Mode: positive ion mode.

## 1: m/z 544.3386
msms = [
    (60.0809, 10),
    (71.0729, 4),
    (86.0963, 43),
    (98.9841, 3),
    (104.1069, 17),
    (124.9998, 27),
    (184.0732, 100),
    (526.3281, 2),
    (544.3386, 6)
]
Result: Lipid: LPC 20:4 (C28H50NO7P, [M+H]+). tR 7.2 min.

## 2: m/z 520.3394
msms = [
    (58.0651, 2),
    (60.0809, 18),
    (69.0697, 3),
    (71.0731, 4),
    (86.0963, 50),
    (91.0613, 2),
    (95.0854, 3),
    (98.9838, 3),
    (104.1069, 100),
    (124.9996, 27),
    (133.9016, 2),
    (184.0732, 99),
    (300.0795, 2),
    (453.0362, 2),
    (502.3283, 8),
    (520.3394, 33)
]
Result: lysophosphatidylcholine; LPC 18:2; C26H50NO7P; [M+H]+. tR 7.4 min.

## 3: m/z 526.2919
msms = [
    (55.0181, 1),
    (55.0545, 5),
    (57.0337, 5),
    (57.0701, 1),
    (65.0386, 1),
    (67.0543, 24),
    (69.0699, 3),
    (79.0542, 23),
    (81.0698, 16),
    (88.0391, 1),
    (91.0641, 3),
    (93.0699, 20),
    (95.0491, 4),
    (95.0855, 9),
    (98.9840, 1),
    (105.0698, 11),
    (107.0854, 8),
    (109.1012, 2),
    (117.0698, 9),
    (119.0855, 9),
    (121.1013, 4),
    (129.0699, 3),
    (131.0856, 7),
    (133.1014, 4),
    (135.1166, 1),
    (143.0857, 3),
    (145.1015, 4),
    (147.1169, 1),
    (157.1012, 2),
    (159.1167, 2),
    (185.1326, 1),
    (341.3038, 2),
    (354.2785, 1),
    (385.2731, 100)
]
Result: lysophosphatidylethanolamine; LPE 22:6; C27H44NO7P; [M+H]+. tR 7.2 min.

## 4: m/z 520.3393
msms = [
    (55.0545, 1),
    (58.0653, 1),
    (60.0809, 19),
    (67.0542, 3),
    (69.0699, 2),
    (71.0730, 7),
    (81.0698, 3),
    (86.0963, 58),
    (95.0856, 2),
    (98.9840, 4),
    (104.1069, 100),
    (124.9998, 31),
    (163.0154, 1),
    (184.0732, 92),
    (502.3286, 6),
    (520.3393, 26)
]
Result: Fragment formulas: 502.3286 C26H49NO6P+, 184.0732 C5H15NO4P+, 124.9998 C2H6O4P+, 104.1069 C5H14NO+, 86.0963 C5H12N+, 60.0809 C3H10N+. Fragments are those of a lysophosphatidylcholine. Mass fits LPC 18:2, C26H50NO7P, as [M+H]+. tR 7.4 min.

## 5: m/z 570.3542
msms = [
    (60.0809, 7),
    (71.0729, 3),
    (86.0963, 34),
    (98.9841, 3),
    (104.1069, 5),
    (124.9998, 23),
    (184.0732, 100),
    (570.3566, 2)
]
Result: Level 3: LPC 22:5 | C30H52NO7P | [M+H]+. tR 7.4 min.

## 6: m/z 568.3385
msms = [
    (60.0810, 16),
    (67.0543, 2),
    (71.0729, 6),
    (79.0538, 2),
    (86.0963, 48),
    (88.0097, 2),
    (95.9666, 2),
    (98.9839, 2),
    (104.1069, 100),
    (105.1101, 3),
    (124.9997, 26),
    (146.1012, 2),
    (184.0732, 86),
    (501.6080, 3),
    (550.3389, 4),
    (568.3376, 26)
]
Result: Lipid: LPC 22:6 (C30H50NO7P, [M+H]+). The chain is known only by its carbons and double bonds. tR 7.4 min.

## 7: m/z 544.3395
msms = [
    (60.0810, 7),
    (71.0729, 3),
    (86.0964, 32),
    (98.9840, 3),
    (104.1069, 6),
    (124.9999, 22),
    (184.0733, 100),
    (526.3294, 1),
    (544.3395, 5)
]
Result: Level 3: LPC 20:4 | C28H50NO7P | [M+H]+. The chain is known only by its carbons and double bonds. tR 7.3 min.

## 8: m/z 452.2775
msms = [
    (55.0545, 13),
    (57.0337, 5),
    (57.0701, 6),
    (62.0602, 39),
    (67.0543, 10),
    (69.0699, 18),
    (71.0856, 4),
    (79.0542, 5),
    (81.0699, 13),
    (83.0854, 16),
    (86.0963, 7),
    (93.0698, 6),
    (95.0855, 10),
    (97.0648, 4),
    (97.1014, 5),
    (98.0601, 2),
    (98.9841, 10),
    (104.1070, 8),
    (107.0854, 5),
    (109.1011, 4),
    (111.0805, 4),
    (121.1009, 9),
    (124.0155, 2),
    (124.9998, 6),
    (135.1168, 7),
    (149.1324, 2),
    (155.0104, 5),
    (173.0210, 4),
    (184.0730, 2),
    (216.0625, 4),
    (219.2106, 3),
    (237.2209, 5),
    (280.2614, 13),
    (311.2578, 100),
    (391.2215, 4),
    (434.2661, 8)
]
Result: Fragments are those of a lysophosphatidylethanolamine. Mass fits LPE 16:1, C21H42NO7P, as [M+H]+. tR 7.2 min.

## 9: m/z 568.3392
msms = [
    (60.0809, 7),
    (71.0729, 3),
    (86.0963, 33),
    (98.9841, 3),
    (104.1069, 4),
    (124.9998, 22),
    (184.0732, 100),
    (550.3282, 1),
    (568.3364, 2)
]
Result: [M+H]+ of LPC 22:6, C30H50NO7P (rule-based lipid annotation). Double-bond position and branching are not determined. tR 7.2 min.

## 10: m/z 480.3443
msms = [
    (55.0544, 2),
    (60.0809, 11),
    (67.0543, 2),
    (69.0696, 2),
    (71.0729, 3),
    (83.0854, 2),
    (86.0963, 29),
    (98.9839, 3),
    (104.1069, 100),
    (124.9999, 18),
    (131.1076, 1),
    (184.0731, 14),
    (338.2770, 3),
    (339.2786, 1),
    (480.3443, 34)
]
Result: Fragments: 184.0731 C5H15NO4P+, 124.9999 C2H6O4P+, 104.1069 C5H14NO+, 86.0963 C5H12N+. The ion is C24H51NO6P+. tR 7.4 min.

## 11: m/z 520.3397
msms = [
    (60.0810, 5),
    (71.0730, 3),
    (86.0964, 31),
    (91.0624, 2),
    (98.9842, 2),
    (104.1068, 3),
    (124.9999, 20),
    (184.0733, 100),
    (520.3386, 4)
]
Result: [M+H]+ of LPC 18:2, C26H50NO7P (rule-based lipid annotation). tR 7.3 min.

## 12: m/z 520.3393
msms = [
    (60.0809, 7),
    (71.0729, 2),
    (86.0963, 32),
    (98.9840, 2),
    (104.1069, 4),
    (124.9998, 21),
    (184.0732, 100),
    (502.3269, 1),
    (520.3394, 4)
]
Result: [M+H]+ of LPC 18:2, C26H50NO7P (rule-based lipid annotation). tR 7.2 min.

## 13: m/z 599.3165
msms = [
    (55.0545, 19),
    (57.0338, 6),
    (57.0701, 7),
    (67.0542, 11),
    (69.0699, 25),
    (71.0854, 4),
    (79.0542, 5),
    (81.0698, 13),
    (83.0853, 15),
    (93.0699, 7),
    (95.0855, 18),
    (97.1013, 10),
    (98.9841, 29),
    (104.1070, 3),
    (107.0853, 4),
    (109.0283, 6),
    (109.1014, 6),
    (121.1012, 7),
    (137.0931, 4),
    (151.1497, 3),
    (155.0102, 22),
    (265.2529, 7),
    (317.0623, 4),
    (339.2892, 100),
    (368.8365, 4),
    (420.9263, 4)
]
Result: Fragments: 339.2892 C21H39O3+, 155.0102 C3H8O5P+, 98.9841 H4O4P+, 95.0855 C7H11+, 69.0699 C5H9+, 55.0545 C4H7+. [M+H]+ of LPI 18:1, C27H51O12P. tR 7.3 min.

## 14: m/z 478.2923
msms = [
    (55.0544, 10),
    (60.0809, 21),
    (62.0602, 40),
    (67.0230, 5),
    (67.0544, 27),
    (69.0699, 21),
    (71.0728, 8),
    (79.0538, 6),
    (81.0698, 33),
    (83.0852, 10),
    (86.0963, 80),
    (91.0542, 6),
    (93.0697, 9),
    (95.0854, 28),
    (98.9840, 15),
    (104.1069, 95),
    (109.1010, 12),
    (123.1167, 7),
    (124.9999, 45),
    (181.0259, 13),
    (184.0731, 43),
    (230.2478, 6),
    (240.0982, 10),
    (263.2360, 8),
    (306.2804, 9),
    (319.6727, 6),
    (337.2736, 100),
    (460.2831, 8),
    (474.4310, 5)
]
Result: The ion is C23H45NO7P+. tR 7.4 min.

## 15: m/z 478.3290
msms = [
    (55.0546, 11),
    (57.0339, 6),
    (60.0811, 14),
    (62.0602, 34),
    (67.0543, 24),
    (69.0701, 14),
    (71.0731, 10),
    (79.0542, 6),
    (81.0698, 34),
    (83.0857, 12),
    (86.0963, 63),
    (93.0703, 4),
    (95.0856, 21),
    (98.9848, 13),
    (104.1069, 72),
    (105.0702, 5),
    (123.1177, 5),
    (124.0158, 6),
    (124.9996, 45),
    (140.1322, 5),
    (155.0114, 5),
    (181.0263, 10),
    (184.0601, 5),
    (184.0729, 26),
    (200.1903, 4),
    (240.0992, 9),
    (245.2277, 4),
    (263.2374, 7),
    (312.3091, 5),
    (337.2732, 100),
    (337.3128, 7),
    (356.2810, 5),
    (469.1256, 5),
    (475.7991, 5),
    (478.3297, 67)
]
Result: Fragment formulas: 337.2732 C21H37O3+, 104.1069 C5H14NO+. The ion is C24H49NO6P+. tR 7.4 min.

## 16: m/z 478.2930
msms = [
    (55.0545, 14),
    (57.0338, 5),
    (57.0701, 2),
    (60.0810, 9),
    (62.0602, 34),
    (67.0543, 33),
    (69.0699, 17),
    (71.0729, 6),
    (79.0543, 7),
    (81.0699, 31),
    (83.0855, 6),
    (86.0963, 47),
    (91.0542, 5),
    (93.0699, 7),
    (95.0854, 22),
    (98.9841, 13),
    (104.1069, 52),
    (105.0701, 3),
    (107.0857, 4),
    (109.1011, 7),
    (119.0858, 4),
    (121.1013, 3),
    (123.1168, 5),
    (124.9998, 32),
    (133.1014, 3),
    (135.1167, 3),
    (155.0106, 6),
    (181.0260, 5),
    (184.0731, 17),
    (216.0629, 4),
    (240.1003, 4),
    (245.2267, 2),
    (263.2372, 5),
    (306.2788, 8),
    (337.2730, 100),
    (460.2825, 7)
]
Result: The ion is C23H45NO7P+. tR 7.3 min.

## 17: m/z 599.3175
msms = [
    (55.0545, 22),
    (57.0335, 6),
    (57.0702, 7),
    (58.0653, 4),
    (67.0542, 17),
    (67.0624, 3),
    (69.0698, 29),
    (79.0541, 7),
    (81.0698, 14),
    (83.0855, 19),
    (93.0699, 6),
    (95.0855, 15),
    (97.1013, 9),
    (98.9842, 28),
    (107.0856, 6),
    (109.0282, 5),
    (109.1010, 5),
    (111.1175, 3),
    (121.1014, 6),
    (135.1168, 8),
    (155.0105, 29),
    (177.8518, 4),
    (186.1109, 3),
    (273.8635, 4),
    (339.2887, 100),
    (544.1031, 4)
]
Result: Assigned ions: 339.2887 C21H39O3+, 155.0105 C3H8O5P+, 98.9842 H4O4P+, 83.0855 C6H11+, 69.0698 C5H9+, 55.0545 C4H7+. [M+H]+ of LPI 18:1, C27H51O12P. tR 7.4 min.

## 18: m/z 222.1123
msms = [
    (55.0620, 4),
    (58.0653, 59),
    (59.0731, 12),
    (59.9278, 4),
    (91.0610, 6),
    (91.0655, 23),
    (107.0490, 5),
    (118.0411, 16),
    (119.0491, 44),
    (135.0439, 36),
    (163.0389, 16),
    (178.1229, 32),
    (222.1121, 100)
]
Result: The ion is C12H16NO3+. tR 7.3 min.

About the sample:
Sample origin: Mus musculus
Mass spectrometer: Q Exactive
Preparation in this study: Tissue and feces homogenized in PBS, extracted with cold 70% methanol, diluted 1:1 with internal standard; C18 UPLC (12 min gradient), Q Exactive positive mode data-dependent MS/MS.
Extract: 70% methanol
Material: feces
Genotype: Baat knockout
Data set: BAAT knockout mouse metabolome
Keywords: Mouse, bile acid, BAAT
